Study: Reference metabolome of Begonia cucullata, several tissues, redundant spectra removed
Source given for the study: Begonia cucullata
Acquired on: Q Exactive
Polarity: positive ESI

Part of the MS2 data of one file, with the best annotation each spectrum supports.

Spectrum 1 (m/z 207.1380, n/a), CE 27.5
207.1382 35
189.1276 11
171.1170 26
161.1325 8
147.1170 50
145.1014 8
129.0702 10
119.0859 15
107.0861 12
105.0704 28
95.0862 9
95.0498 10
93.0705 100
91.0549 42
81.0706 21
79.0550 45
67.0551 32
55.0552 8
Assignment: The ion is C13H19O2+.
Assigned peaks: 55.0552: C4H7+ (loss of C9H12O2); 67.0551: C5H7+ (loss of C8H12O2); 79.0550: C6H7+ (loss of C7H12O2); 81.0706: C6H9+ (loss of C7H10O2); 91.0549: C7H7+ (loss of C6H12O2); 93.0705: C7H9+ (loss of C6H10O2); 95.0498: C6H7O+ (loss of C7H12O); 95.0862: C7H11+ (loss of C6H8O2); 105.0704: C8H9+ (loss of C5H10O2); 107.0861: C8H11+ (loss of C5H8O2); 119.0859: C9H11+ (loss of C4H8O2); 129.0702: C10H9+ (loss of C3H10O2); 145.1014: C11H13+ (loss of C2H6O2); 147.1170: C11H15+ (loss of C2H4O2); 161.1325: C12H17+ (loss of CH2O2); 171.1170: C13H15+ (loss of 2 H2O); 189.1276: C13H17O+ (loss of H2O); 207.1382: C13H19O2+ (precursor)

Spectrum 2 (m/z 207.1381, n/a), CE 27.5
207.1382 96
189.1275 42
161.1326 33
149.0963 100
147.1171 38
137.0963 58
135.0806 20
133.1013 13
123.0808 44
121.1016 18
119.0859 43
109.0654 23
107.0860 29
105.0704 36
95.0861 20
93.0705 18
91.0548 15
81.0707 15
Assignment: The ion is C13H19O2+.
Assigned peaks: 81.0707: C6H9+ (loss of C7H10O2); 91.0548: C7H7+ (loss of C6H12O2); 93.0705: C7H9+ (loss of C6H10O2); 95.0861: C7H11+ (loss of C6H8O2); 105.0704: C8H9+ (loss of C5H10O2); 107.0860: C8H11+ (loss of C5H8O2); 109.0654: C7H9O+ (loss of C6H10O); 119.0859: C9H11+ (loss of C4H8O2); 121.1016: C9H13+ (loss of C4H6O2); 123.0808: C8H11O+ (loss of C5H8O); 133.1013: C10H13+ (loss of C3H6O2); 135.0806: C9H11O+ (loss of C4H8O); 137.0963: C9H13O+ (loss of C4H6O); 147.1171: C11H15+ (loss of C2H4O2); 149.0963: C10H13O+ (loss of C3H6O); 161.1326: C12H17+ (loss of CH2O2); 189.1275: C13H17O+ (loss of H2O); 207.1382: C13H19O2+ (precursor)

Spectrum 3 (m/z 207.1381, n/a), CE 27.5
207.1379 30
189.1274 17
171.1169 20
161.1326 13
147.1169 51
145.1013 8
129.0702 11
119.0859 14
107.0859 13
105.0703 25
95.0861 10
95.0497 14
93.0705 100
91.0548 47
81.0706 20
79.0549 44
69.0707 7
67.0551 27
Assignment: The ion is C13H19O2+.
Assigned peaks: 67.0551: C5H7+ (loss of C8H12O2); 69.0707: C5H9+ (loss of C8H10O2); 79.0549: C6H7+ (loss of C7H12O2); 81.0706: C6H9+ (loss of C7H10O2); 91.0548: C7H7+ (loss of C6H12O2); 93.0705: C7H9+ (loss of C6H10O2); 95.0497: C6H7O+ (loss of C7H12O); 95.0861: C7H11+ (loss of C6H8O2); 105.0703: C8H9+ (loss of C5H10O2); 107.0859: C8H11+ (loss of C5H8O2); 119.0859: C9H11+ (loss of C4H8O2); 129.0702: C10H9+ (loss of C3H10O2); 145.1013: C11H13+ (loss of C2H6O2); 147.1169: C11H15+ (loss of C2H4O2); 161.1326: C12H17+ (loss of CH2O2); 171.1169: C13H15+ (loss of 2 H2O); 189.1274: C13H17O+ (loss of H2O); 207.1379: C13H19O2+ (precursor)

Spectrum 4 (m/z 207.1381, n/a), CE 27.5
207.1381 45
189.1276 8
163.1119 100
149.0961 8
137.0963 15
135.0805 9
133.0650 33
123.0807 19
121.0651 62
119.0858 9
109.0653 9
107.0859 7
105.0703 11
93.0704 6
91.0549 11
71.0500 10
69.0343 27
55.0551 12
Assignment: The ion is C13H19O2+.
Assigned peaks: 55.0551: C4H7+ (loss of C9H12O2); 69.0343: C4H5O+ (loss of C9H14O); 71.0500: C4H7O+ (loss of C9H12O); 91.0549: C7H7+ (loss of C6H12O2); 93.0704: C7H9+ (loss of C6H10O2); 105.0703: C8H9+ (loss of C5H10O2); 107.0859: C8H11+ (loss of C5H8O2); 109.0653: C7H9O+ (loss of C6H10O); 119.0858: C9H11+ (loss of C4H8O2); 121.0651: C8H9O+ (loss of C5H10O); 123.0807: C8H11O+ (loss of C5H8O); 133.0650: C9H9O+ (loss of C4H10O); 135.0805: C9H11O+ (loss of C4H8O); 137.0963: C9H13O+ (loss of C4H6O); 149.0961: C10H13O+ (loss of C3H6O); 163.1119: C11H15O+ (loss of C2H4O); 189.1276: C13H17O+ (loss of H2O); 207.1381: C13H19O2+ (precursor)

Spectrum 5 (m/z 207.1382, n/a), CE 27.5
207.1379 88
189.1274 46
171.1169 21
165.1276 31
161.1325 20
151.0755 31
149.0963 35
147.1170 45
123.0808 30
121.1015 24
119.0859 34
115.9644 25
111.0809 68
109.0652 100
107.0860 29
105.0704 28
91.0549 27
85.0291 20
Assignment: The ion is C13H19O2+.
Assigned peaks: 85.0291: C4H5O2+ (loss of C9H14); 91.0549: C7H7+ (loss of C6H12O2); 105.0704: C8H9+ (loss of C5H10O2); 107.0860: C8H11+ (loss of C5H8O2); 109.0652: C7H9O+ (loss of C6H10O); 111.0809: C7H11O+ (loss of C6H8O); 119.0859: C9H11+ (loss of C4H8O2); 121.1015: C9H13+ (loss of C4H6O2); 123.0808: C8H11O+ (loss of C5H8O); 147.1170: C11H15+ (loss of C2H4O2); 149.0963: C10H13O+ (loss of C3H6O); 151.0755: C9H11O2+ (loss of C4H8); 161.1325: C12H17+ (loss of CH2O2); 165.1276: C11H17O+ (loss of C2H2O); 171.1169: C13H15+ (loss of 2 H2O); 189.1274: C13H17O+ (loss of H2O); 207.1379: C13H19O2+ (precursor)
Chance of each structure for C13H18O2 [M+H]+: 0.06 4-Oxo-b-ionone, CC(=O)C=CC1=C(C)C(=O)CCC1(C)C; 0.04 CC1=CCC2(O1)C(C)=CC(=O)CC2(C)C; 0.04 3,5,5-trimethyl-4-[(E)-3-oxobut-1-enyl]cyclohex-3-en-1-one, CC(=O)C=CC1=C(C)CC(=O)CC1(C)C; 0.86 something else

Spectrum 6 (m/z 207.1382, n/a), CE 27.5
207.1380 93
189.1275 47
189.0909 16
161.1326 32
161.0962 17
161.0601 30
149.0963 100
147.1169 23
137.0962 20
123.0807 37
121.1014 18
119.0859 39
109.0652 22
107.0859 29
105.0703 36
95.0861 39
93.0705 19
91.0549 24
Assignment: Ion C13H19O2+, likely [M+H]+ of C13H18O2; structure open.
Assigned peaks: 91.0549: C7H7+ (loss of C6H12O2); 93.0705: C7H9+ (loss of C6H10O2); 95.0861: C7H11+ (loss of C6H8O2); 105.0703: C8H9+ (loss of C5H10O2); 107.0859: C8H11+ (loss of C5H8O2); 109.0652: C7H9O+ (loss of C6H10O); 119.0859: C9H11+ (loss of C4H8O2); 121.1014: C9H13+ (loss of C4H6O2); 123.0807: C8H11O+ (loss of C5H8O); 137.0962: C9H13O+ (loss of C4H6O); 147.1169: C11H15+ (loss of C2H4O2); 149.0963: C10H13O+ (loss of C3H6O); 161.0962: C11H13O+ (loss of C2H6O); 161.1326: C12H17+ (loss of CH2O2); 189.1275: C13H17O+ (loss of H2O); 207.1380: C13H19O2+ (precursor)
Chance of each structure for C13H18O2 [M+H]+: 0.07 4-Oxo-b-ionone, CC(=O)C=CC1=C(C)C(=O)CCC1(C)C; 0.06 CC1=CCC2(O1)C(C)=CC(=O)CC2(C)C; 0.05 3,5,5-trimethyl-4-[(E)-3-oxobut-1-enyl]cyclohex-3-en-1-one, CC(=O)C=CC1=C(C)CC(=O)CC1(C)C; 0.82 something else

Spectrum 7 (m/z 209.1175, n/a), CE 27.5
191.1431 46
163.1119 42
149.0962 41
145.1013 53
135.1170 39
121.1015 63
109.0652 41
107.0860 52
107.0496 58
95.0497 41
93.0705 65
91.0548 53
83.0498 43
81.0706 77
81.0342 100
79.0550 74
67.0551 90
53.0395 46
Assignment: The ion is C12H17O3+.
Assigned peaks: 53.0395: C4H5+ (loss of C8H12O3); 67.0551: C5H7+ (loss of C7H10O3); 79.0550: C6H7+ (loss of C6H10O3); 81.0342: C5H5O+ (loss of C7H12O2); 81.0706: C6H9+ (loss of C6H8O3); 83.0498: C5H7O+ (loss of C7H10O2); 91.0548: C7H7+ (loss of C5H10O3); 93.0705: C7H9+ (loss of C5H8O3); 95.0497: C6H7O+ (loss of C6H10O2); 107.0496: C7H7O+ (loss of C5H10O2); 107.0860: C8H11+ (loss of C4H6O3); 109.0652: C7H9O+ (loss of C5H8O2); 121.1015: C9H13+ (loss of C3H4O3); 135.1170: C10H15+ (loss of C2H2O3); 145.1013: C11H13+ (loss of CH2O2 + H2O); 149.0962: C10H13O+ (loss of C2H4O2); 163.1119: C11H15O+ (loss of CH2O2)

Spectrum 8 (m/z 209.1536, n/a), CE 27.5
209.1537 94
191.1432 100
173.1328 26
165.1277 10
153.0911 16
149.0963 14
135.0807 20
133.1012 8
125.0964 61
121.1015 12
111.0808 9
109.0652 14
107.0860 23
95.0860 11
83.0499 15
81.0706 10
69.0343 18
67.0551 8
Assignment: The ion is C13H21O2+.
Assigned peaks: 67.0551: C5H7+ (loss of C8H14O2); 69.0343: C4H5O+ (loss of C9H16O); 81.0706: C6H9+ (loss of C7H12O2); 83.0499: C5H7O+ (loss of C8H14O); 95.0860: C7H11+ (loss of C6H10O2); 107.0860: C8H11+ (loss of C5H10O2); 109.0652: C7H9O+ (loss of C6H12O); 111.0808: C7H11O+ (loss of C6H10O); 121.1015: C9H13+ (loss of C4H8O2); 125.0964: C8H13O+ (loss of C5H8O); 133.1012: C10H13+ (loss of C3H8O2); 135.0807: C9H11O+ (loss of C4H10O); 149.0963: C10H13O+ (loss of C3H8O); 153.0911: C9H13O2+ (loss of C4H8); 165.1277: C11H17O+ (loss of C2H4O); 173.1328: C13H17+ (loss of 2 H2O); 191.1432: C13H19O+ (loss of H2O); 209.1537: C13H21O2+ (precursor)

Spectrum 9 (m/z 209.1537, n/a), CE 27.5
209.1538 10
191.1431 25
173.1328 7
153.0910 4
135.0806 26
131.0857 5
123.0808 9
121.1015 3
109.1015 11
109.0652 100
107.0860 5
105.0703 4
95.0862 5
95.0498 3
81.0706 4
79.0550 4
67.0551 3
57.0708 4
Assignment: Ion C13H21O2+, likely [M+H]+ of C13H20O2; structure open.
Assigned peaks: 57.0708: C4H9+ (loss of C9H12O2); 81.0706: C6H9+ (loss of C7H12O2); 95.0862: C7H11+ (loss of C6H10O2); 107.0860: C8H11+ (loss of C5H10O2); 109.0652: C7H9O+ (loss of C6H12O); 109.1015: C8H13+ (loss of C5H8O2); 123.0808: C8H11O+ (loss of C5H10O); 131.0857: C10H11+ (loss of C3H10O2); 135.0806: C9H11O+ (loss of C4H10O); 153.0910: C9H13O2+ (loss of C4H8); 173.1328: C13H17+ (loss of 2 H2O); 191.1431: C13H19O+ (loss of H2O); 209.1538: C13H21O2+ (precursor)

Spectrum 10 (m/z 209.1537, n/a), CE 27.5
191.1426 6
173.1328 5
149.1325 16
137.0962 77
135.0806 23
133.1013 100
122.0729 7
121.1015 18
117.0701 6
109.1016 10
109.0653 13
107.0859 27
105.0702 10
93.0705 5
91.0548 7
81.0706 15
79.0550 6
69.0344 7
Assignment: The ion is C13H21O2+.
Assigned peaks: 69.0344: C4H5O+ (loss of C9H16O); 79.0550: C6H7+ (loss of C7H14O2); 81.0706: C6H9+ (loss of C7H12O2); 91.0548: C7H7+ (loss of C6H14O2); 93.0705: C7H9+ (loss of C6H12O2); 105.0702: C8H9+ (loss of C5H12O2); 107.0859: C8H11+ (loss of C5H10O2); 109.0653: C7H9O+ (loss of C6H12O); 109.1016: C8H13+ (loss of C5H8O2); 121.1015: C9H13+ (loss of C4H8O2); 133.1013: C10H13+ (loss of C3H8O2); 135.0806: C9H11O+ (loss of C4H10O); 137.0962: C9H13O+ (loss of C4H8O); 149.1325: C11H17+ (loss of C2H4O2); 173.1328: C13H17+ (loss of 2 H2O); 191.1426: C13H19O+ (loss of H2O)
Chance of each structure for C13H20O2 [M+H]+: 0.35 CC1=CC(=O)CC(C)(C)C1C=CC(C)O; 0.65 something else

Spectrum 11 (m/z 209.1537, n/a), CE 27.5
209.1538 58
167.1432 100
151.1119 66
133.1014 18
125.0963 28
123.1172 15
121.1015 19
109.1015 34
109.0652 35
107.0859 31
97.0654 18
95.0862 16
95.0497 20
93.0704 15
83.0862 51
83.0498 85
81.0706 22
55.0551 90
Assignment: The ion is C13H21O2+.
Assigned peaks: 55.0551: C4H7+ (loss of C9H14O2); 81.0706: C6H9+ (loss of C7H12O2); 83.0498: C5H7O+ (loss of C8H14O); 83.0862: C6H11+ (loss of C7H10O2); 93.0704: C7H9+ (loss of C6H12O2); 95.0497: C6H7O+ (loss of C7H14O); 95.0862: C7H11+ (loss of C6H10O2); 97.0654: C6H9O+ (loss of C7H12O); 107.0859: C8H11+ (loss of C5H10O2); 109.0652: C7H9O+ (loss of C6H12O); 109.1015: C8H13+ (loss of C5H8O2); 121.1015: C9H13+ (loss of C4H8O2); 123.1172: C9H15+ (loss of C4H6O2); 125.0963: C8H13O+ (loss of C5H8O); 133.1014: C10H13+ (loss of C3H8O2); 151.1119: C10H15O+ (loss of C3H6O); 167.1432: C11H19O+ (loss of C2H2O); 209.1538: C13H21O2+ (precursor)

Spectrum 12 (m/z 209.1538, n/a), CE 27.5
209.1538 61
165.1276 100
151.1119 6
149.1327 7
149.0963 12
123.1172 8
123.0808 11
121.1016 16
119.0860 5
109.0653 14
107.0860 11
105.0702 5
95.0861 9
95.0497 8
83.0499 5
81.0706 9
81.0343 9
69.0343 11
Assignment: The ion is C13H21O2+.
Assigned peaks: 69.0343: C4H5O+ (loss of C9H16O); 81.0343: C5H5O+ (loss of C8H16O); 81.0706: C6H9+ (loss of C7H12O2); 83.0499: C5H7O+ (loss of C8H14O); 95.0497: C6H7O+ (loss of C7H14O); 95.0861: C7H11+ (loss of C6H10O2); 105.0702: C8H9+ (loss of C5H12O2); 107.0860: C8H11+ (loss of C5H10O2); 109.0653: C7H9O+ (loss of C6H12O); 119.0860: C9H11+ (loss of C4H10O2); 121.1016: C9H13+ (loss of C4H8O2); 123.0808: C8H11O+ (loss of C5H10O); 123.1172: C9H15+ (loss of C4H6O2); 149.0963: C10H13O+ (loss of C3H8O); 149.1327: C11H17+ (loss of C2H4O2); 151.1119: C10H15O+ (loss of C3H6O); 165.1276: C11H17O+ (loss of C2H4O); 209.1538: C13H21O2+ (precursor)

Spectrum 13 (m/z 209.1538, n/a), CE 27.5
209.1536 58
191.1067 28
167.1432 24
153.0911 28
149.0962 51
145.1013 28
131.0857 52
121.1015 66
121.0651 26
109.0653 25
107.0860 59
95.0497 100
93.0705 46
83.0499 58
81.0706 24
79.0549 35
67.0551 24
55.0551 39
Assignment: The ion is C13H21O2+.
Assigned peaks: 55.0551: C4H7+ (loss of C9H14O2); 67.0551: C5H7+ (loss of C8H14O2); 79.0549: C6H7+ (loss of C7H14O2); 81.0706: C6H9+ (loss of C7H12O2); 83.0499: C5H7O+ (loss of C8H14O); 93.0705: C7H9+ (loss of C6H12O2); 95.0497: C6H7O+ (loss of C7H14O); 107.0860: C8H11+ (loss of C5H10O2); 109.0653: C7H9O+ (loss of C6H12O); 121.0651: C8H9O+ (loss of C5H12O); 121.1015: C9H13+ (loss of C4H8O2); 131.0857: C10H11+ (loss of C3H10O2); 145.1013: C11H13+ (loss of C2H8O2); 149.0962: C10H13O+ (loss of C3H8O); 153.0911: C9H13O2+ (loss of C4H8); 167.1432: C11H19O+ (loss of C2H2O); 209.1536: C13H21O2+ (precursor)

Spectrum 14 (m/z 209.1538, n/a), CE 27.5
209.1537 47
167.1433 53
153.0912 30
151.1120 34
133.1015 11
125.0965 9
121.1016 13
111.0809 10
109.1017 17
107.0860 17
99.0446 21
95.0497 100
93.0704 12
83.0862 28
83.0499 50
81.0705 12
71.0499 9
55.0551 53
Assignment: The ion is C13H21O2+.
Assigned peaks: 55.0551: C4H7+ (loss of C9H14O2); 71.0499: C4H7O+ (loss of C9H14O); 81.0705: C6H9+ (loss of C7H12O2); 83.0499: C5H7O+ (loss of C8H14O); 83.0862: C6H11+ (loss of C7H10O2); 93.0704: C7H9+ (loss of C6H12O2); 95.0497: C6H7O+ (loss of C7H14O); 99.0446: C5H7O2+ (loss of C8H14); 107.0860: C8H11+ (loss of C5H10O2); 109.1017: C8H13+ (loss of C5H8O2); 111.0809: C7H11O+ (loss of C6H10O); 121.1016: C9H13+ (loss of C4H8O2); 125.0965: C8H13O+ (loss of C5H8O); 133.1015: C10H13+ (loss of C3H8O2); 151.1120: C10H15O+ (loss of C3H6O); 153.0912: C9H13O2+ (loss of C4H8); 167.1433: C11H19O+ (loss of C2H2O); 209.1537: C13H21O2+ (precursor)

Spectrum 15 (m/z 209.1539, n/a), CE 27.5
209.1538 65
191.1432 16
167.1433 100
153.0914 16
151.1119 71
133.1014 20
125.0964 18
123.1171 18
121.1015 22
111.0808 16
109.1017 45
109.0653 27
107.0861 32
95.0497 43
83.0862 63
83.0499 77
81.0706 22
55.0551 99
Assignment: The ion is C13H21O2+.
Assigned peaks: 55.0551: C4H7+ (loss of C9H14O2); 81.0706: C6H9+ (loss of C7H12O2); 83.0499: C5H7O+ (loss of C8H14O); 83.0862: C6H11+ (loss of C7H10O2); 95.0497: C6H7O+ (loss of C7H14O); 107.0861: C8H11+ (loss of C5H10O2); 109.0653: C7H9O+ (loss of C6H12O); 109.1017: C8H13+ (loss of C5H8O2); 111.0808: C7H11O+ (loss of C6H10O); 121.1015: C9H13+ (loss of C4H8O2); 123.1171: C9H15+ (loss of C4H6O2); 125.0964: C8H13O+ (loss of C5H8O); 133.1014: C10H13+ (loss of C3H8O2); 151.1119: C10H15O+ (loss of C3H6O); 153.0914: C9H13O2+ (loss of C4H8); 167.1433: C11H19O+ (loss of C2H2O); 191.1432: C13H19O+ (loss of H2O); 209.1538: C13H21O2+ (precursor)

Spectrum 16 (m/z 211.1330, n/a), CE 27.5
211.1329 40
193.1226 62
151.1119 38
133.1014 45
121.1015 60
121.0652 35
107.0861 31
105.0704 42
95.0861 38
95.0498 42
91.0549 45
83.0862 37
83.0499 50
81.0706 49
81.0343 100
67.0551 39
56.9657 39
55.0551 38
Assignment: The ion is C12H19O3+.
Assigned peaks: 55.0551: C4H7+ (loss of C8H12O3); 67.0551: C5H7+ (loss of C7H12O3); 81.0343: C5H5O+ (loss of C7H14O2); 81.0706: C6H9+ (loss of C6H10O3); 83.0499: C5H7O+ (loss of C7H12O2); 83.0862: C6H11+ (loss of C6H8O3); 91.0549: C7H7+ (loss of C5H12O3); 95.0498: C6H7O+ (loss of C6H12O2); 95.0861: C7H11+ (loss of C5H8O3); 105.0704: C8H9+ (loss of C4H10O3); 107.0861: C8H11+ (loss of C4H8O3); 121.0652: C8H9O+ (loss of C4H10O2); 121.1015: C9H13+ (loss of C3H6O3); 133.1014: C10H13+ (loss of C2H6O3); 151.1119: C10H15O+ (loss of C2H4O2); 193.1226: C12H17O2+ (loss of H2O); 211.1329: C12H19O3+ (precursor)
Chance of each structure for C12H18O3 [M+H]+: 0.47 2-furan-octanoic acid, O=C(O)CCCCCCCc1ccco1; 0.53 something else

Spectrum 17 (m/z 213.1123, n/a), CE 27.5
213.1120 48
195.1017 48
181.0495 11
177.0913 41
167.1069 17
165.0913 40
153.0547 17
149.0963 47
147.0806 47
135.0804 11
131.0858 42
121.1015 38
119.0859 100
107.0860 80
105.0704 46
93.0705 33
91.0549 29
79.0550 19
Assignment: Ion C11H17O4+, likely [M+H]+ of C11H16O4; structure open.
Assigned peaks: 79.0550: C6H7+ (loss of C5H10O4); 91.0549: C7H7+ (loss of C4H10O4); 93.0705: C7H9+ (loss of C4H8O4); 105.0704: C8H9+ (loss of C3H8O4); 107.0860: C8H11+ (loss of C3H6O4); 119.0859: C9H11+ (loss of C2H6O4); 121.1015: C9H13+ (loss of C2H4O4); 131.0858: C10H11+ (loss of CH6O4); 135.0804: C9H11O+ (loss of C2H6O3); 147.0806: C10H11O+ (loss of CH6O3); 149.0963: C10H13O+ (loss of CH2O2 + H2O); 153.0547: C8H9O3+ (loss of C3H8O); 165.0913: C10H13O2+ (loss of CH4O2); 167.1069: C10H15O2+ (loss of CH2O2); 177.0913: C11H13O2+ (loss of 2 H2O); 195.1017: C11H15O3+ (loss of H2O); 213.1120: C11H17O4+ (precursor)

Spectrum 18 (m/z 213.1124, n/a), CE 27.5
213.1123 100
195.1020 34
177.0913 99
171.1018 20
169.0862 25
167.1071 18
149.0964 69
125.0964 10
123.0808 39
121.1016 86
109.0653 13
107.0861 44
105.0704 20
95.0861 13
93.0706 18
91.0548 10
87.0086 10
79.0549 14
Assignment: Ion C11H17O4+, likely [M+H]+ of C11H16O4; structure open.
Assigned peaks: 79.0549: C6H7+ (loss of C5H10O4); 87.0086: C3H3O3+ (loss of C8H14O); 91.0548: C7H7+ (loss of C4H10O4); 93.0706: C7H9+ (loss of C4H8O4); 95.0861: C7H11+ (loss of C4H6O4); 105.0704: C8H9+ (loss of C3H8O4); 107.0861: C8H11+ (loss of C3H6O4); 109.0653: C7H9O+ (loss of C4H8O3); 121.1016: C9H13+ (loss of C2H4O4); 123.0808: C8H11O+ (loss of C3H6O3); 125.0964: C8H13O+ (loss of C3H4O3); 149.0964: C10H13O+ (loss of CH2O2 + H2O); 167.1071: C10H15O2+ (loss of CH2O2); 169.0862: C9H13O3+ (loss of C2H4O); 171.1018: C9H15O3+ (loss of C2H2O); 177.0913: C11H13O2+ (loss of 2 H2O); 195.1020: C11H15O3+ (loss of H2O); 213.1123: C11H17O4+ (precursor)

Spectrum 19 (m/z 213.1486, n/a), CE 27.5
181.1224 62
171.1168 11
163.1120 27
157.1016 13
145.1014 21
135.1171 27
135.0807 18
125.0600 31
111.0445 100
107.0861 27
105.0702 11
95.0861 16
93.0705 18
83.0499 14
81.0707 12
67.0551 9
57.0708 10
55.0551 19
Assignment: The ion is C12H21O3+.
Assigned peaks: 55.0551: C4H7+ (loss of C8H14O3); 57.0708: C4H9+ (loss of C8H12O3); 67.0551: C5H7+ (loss of C7H14O3); 81.0707: C6H9+ (loss of C6H12O3); 83.0499: C5H7O+ (loss of C7H14O2); 93.0705: C7H9+ (loss of C5H12O3); 95.0861: C7H11+ (loss of C5H10O3); 105.0702: C8H9+ (loss of C4H12O3); 107.0861: C8H11+ (loss of C4H10O3); 111.0445: C6H7O2+ (loss of C6H14O); 125.0600: C7H9O2+ (loss of C5H12O); 135.0807: C9H11O+ (loss of C3H10O2); 135.1171: C10H15+ (loss of C2H6O3); 145.1014: C11H13+ (loss of CH8O3); 163.1120: C11H15O+ (loss of CH6O2); 181.1224: C11H17O2+ (loss of CH4O)

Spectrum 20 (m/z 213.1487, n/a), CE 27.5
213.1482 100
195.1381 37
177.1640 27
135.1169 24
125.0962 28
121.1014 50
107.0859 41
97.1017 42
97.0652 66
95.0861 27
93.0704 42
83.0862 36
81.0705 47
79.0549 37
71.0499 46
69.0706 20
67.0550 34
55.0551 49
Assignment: The ion is C12H21O3+.
Assigned peaks: 55.0551: C4H7+ (loss of C8H14O3); 67.0550: C5H7+ (loss of C7H14O3); 69.0706: C5H9+ (loss of C7H12O3); 71.0499: C4H7O+ (loss of C8H14O2); 79.0549: C6H7+ (loss of C6H14O3); 81.0705: C6H9+ (loss of C6H12O3); 83.0862: C6H11+ (loss of C6H10O3); 93.0704: C7H9+ (loss of C5H12O3); 95.0861: C7H11+ (loss of C5H10O3); 97.0652: C6H9O+ (loss of C6H12O2); 97.1017: C7H13+ (loss of C5H8O3); 107.0859: C8H11+ (loss of C4H10O3); 121.1014: C9H13+ (loss of C3H8O3); 125.0962: C8H13O+ (loss of C4H8O2); 135.1169: C10H15+ (loss of C2H6O3); 195.1381: C12H19O2+ (loss of H2O); 213.1482: C12H21O3+ (precursor)

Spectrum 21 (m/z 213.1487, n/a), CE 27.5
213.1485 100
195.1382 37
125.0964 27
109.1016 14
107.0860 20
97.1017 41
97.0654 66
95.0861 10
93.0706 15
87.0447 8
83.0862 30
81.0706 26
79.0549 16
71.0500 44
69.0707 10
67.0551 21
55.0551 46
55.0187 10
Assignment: The ion is C12H21O3+.
Assigned peaks: 55.0187: C3H3O+ (loss of C9H18O2); 55.0551: C4H7+ (loss of C8H14O3); 67.0551: C5H7+ (loss of C7H14O3); 69.0707: C5H9+ (loss of C7H12O3); 71.0500: C4H7O+ (loss of C8H14O2); 79.0549: C6H7+ (loss of C6H14O3); 81.0706: C6H9+ (loss of C6H12O3); 83.0862: C6H11+ (loss of C6H10O3); 87.0447: C4H7O2+ (loss of C8H14O); 93.0706: C7H9+ (loss of C5H12O3); 95.0861: C7H11+ (loss of C5H10O3); 97.0654: C6H9O+ (loss of C6H12O2); 97.1017: C7H13+ (loss of C5H8O3); 107.0860: C8H11+ (loss of C4H10O3); 109.1016: C8H13+ (loss of C4H8O3); 125.0964: C8H13O+ (loss of C4H8O2); 195.1382: C12H19O2+ (loss of H2O); 213.1485: C12H21O3+ (precursor)

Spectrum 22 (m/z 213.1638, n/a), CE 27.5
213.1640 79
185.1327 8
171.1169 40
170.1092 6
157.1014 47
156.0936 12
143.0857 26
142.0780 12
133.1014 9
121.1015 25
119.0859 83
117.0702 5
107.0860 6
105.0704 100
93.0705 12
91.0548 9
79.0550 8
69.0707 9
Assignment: The ion is C16H21+.
Assigned peaks: 69.0707: C5H9+ (loss of C11H12); 79.0550: C6H7+ (loss of C10H14); 91.0548: C7H7+ (loss of C9H14); 93.0705: C7H9+ (loss of C9H12); 105.0704: C8H9+ (loss of C8H12); 107.0860: C8H11+ (loss of C8H10); 117.0702: C9H9+ (loss of C7H12); 119.0859: C9H11+ (loss of C7H10); 121.1015: C9H13+ (loss of C7H8); 133.1014: C10H13+ (loss of C6H8); 142.0780: C11H10+•; 143.0857: C11H11+ (loss of C5H10); 156.0936: C12H12+•; 157.1014: C12H13+ (loss of C4H8); 171.1169: C13H15+ (loss of C3H6); 185.1327: C14H17+ (loss of C2H4); 213.1640: C16H21+ (precursor)

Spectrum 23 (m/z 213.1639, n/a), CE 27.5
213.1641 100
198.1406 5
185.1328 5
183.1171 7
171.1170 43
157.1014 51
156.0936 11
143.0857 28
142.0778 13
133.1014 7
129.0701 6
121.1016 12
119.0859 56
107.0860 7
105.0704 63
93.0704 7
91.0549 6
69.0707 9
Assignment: The ion is C16H21+.
Assigned peaks: 69.0707: C5H9+ (loss of C11H12); 91.0549: C7H7+ (loss of C9H14); 93.0704: C7H9+ (loss of C9H12); 105.0704: C8H9+ (loss of C8H12); 107.0860: C8H11+ (loss of C8H10); 119.0859: C9H11+ (loss of C7H10); 121.1016: C9H13+ (loss of C7H8); 129.0701: C10H9+ (loss of C6H12); 133.1014: C10H13+ (loss of C6H8); 142.0778: C11H10+•; 143.0857: C11H11+ (loss of C5H10); 156.0936: C12H12+•; 157.1014: C12H13+ (loss of C4H8); 171.1170: C13H15+ (loss of C3H6); 183.1171: C14H15+ (loss of C2H6); 185.1328: C14H17+ (loss of C2H4); 213.1641: C16H21+ (precursor)

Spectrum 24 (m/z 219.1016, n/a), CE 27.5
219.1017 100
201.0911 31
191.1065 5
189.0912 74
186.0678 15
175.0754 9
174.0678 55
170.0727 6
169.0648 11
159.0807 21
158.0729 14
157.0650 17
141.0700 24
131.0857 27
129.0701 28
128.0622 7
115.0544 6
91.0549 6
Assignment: The ion is C13H15O3+.
Assigned peaks: 91.0549: C7H7+ (loss of C6H8O3); 115.0544: C9H7+ (loss of C4H8O3); 129.0701: C10H9+ (loss of C3H6O3); 131.0857: C10H11+ (loss of C3H4O3); 141.0700: C11H9+ (loss of C2H6O3); 157.0650: C11H9O+ (loss of C2H6O2); 158.0729: C11H10O+•; 159.0807: C11H11O+ (loss of C2H4O2); 169.0648: C12H9O+ (loss of CH6O2); 174.0678: C11H10O2+•; 175.0754: C11H11O2+ (loss of C2H4O); 186.0678: C12H10O2+•; 189.0912: C12H13O2+ (loss of CH2O); 191.1065: C12H15O2+ (loss of CO); 201.0911: C13H13O2+ (loss of H2O); 219.1017: C13H15O3+ (precursor)

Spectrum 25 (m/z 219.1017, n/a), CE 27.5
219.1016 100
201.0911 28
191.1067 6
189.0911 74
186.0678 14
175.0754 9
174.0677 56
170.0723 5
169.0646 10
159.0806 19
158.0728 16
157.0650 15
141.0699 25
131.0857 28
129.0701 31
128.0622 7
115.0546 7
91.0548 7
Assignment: The ion is C13H15O3+.
Assigned peaks: 91.0548: C7H7+ (loss of C6H8O3); 115.0546: C9H7+ (loss of C4H8O3); 129.0701: C10H9+ (loss of C3H6O3); 131.0857: C10H11+ (loss of C3H4O3); 141.0699: C11H9+ (loss of C2H6O3); 157.0650: C11H9O+ (loss of C2H6O2); 158.0728: C11H10O+•; 159.0806: C11H11O+ (loss of C2H4O2); 169.0646: C12H9O+ (loss of CH6O2); 174.0677: C11H10O2+•; 175.0754: C11H11O2+ (loss of C2H4O); 186.0678: C12H10O2+•; 189.0911: C12H13O2+ (loss of CH2O); 191.1067: C12H15O2+ (loss of CO); 201.0911: C13H13O2+ (loss of H2O); 219.1016: C13H15O3+ (precursor)

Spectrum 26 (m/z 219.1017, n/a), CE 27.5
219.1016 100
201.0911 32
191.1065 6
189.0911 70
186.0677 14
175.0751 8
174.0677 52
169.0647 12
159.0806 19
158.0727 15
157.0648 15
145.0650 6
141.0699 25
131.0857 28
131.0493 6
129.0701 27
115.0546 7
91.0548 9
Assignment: The ion is C13H15O3+.
Assigned peaks: 91.0548: C7H7+ (loss of C6H8O3); 115.0546: C9H7+ (loss of C4H8O3); 129.0701: C10H9+ (loss of C3H6O3); 131.0493: C9H7O+ (loss of C4H8O2); 131.0857: C10H11+ (loss of C3H4O3); 141.0699: C11H9+ (loss of C2H6O3); 145.0650: C10H9O+ (loss of C3H6O2); 157.0648: C11H9O+ (loss of C2H6O2); 158.0727: C11H10O+•; 159.0806: C11H11O+ (loss of C2H4O2); 169.0647: C12H9O+ (loss of CH6O2); 174.0677: C11H10O2+•; 175.0751: C11H11O2+ (loss of C2H4O); 186.0677: C12H10O2+•; 189.0911: C12H13O2+ (loss of CH2O); 191.1065: C12H15O2+ (loss of CO); 201.0911: C13H13O2+ (loss of H2O); 219.1016: C13H15O3+ (precursor)

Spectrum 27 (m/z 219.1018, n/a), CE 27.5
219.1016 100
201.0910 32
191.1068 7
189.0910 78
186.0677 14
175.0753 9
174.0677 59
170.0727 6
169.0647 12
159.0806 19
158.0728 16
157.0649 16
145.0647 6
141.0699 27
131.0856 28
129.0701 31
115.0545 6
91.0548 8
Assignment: The ion is C13H15O3+.
Assigned peaks: 91.0548: C7H7+ (loss of C6H8O3); 115.0545: C9H7+ (loss of C4H8O3); 129.0701: C10H9+ (loss of C3H6O3); 131.0856: C10H11+ (loss of C3H4O3); 141.0699: C11H9+ (loss of C2H6O3); 145.0647: C10H9O+ (loss of C3H6O2); 157.0649: C11H9O+ (loss of C2H6O2); 158.0728: C11H10O+•; 159.0806: C11H11O+ (loss of C2H4O2); 169.0647: C12H9O+ (loss of CH6O2); 174.0677: C11H10O2+•; 175.0753: C11H11O2+ (loss of C2H4O); 186.0677: C12H10O2+•; 189.0910: C12H13O2+ (loss of CH2O); 191.1068: C12H15O2+ (loss of CO); 201.0910: C13H13O2+ (loss of H2O); 219.1016: C13H15O3+ (precursor)

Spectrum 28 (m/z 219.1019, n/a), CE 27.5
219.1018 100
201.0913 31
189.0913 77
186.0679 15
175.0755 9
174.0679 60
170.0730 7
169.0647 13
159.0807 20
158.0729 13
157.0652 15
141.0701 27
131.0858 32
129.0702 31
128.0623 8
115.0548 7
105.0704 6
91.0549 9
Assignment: The ion is C13H15O3+.
Assigned peaks: 91.0549: C7H7+ (loss of C6H8O3); 105.0704: C8H9+ (loss of C5H6O3); 115.0548: C9H7+ (loss of C4H8O3); 128.0623: C10H8+•; 129.0702: C10H9+ (loss of C3H6O3); 131.0858: C10H11+ (loss of C3H4O3); 141.0701: C11H9+ (loss of C2H6O3); 157.0652: C11H9O+ (loss of C2H6O2); 158.0729: C11H10O+•; 159.0807: C11H11O+ (loss of C2H4O2); 169.0647: C12H9O+ (loss of CH6O2); 174.0679: C11H10O2+•; 175.0755: C11H11O2+ (loss of C2H4O); 186.0679: C12H10O2+•; 189.0913: C12H13O2+ (loss of CH2O); 201.0913: C13H13O2+ (loss of H2O); 219.1018: C13H15O3+ (precursor)

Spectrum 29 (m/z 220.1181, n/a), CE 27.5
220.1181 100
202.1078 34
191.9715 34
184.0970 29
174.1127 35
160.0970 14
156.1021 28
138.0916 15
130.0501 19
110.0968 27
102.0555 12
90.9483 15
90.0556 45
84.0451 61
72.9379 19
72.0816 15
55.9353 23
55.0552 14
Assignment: Ion C9H18NO5+, likely [M+H]+ of C9H17NO5; structure open.
Assigned peaks: 55.0552: C4H7+ (loss of C5H11NO5); 72.0816: C4H10N+ (loss of C5H8O5); 84.0451: C4H6NO+ (loss of C5H12O4); 90.0556: C3H8NO2+ (loss of C6H10O3); 102.0555: C4H8NO2+ (loss of C5H10O3); 110.0968: C7H12N+ (loss of C2H6O5); 130.0501: C5H8NO3+ (loss of C4H10O2); 138.0916: C8H12NO+ (loss of CH6O4); 156.1021: C8H14NO2+ (loss of CH2O2 + H2O); 160.0970: C7H14NO3+ (loss of C2H4O2); 174.1127: C8H16NO3+ (loss of CH2O2); 184.0970: C9H14NO3+ (loss of 2 H2O); 202.1078: C9H16NO4+ (loss of H2O); 220.1181: C9H18NO5+ (precursor)
Chance of each structure for C9H17NO5 [M+H]+: 0.07 pantothenic acid, CC(C)(CO)C(O)C(=O)NCCC(=O)O; 0.06 2-[(1-hydroxy-2-methylpropyl)amino]pentanedioic acid, CC(C)C(O)NC(CCC(=O)O)C(=O)O; 0.87 something else
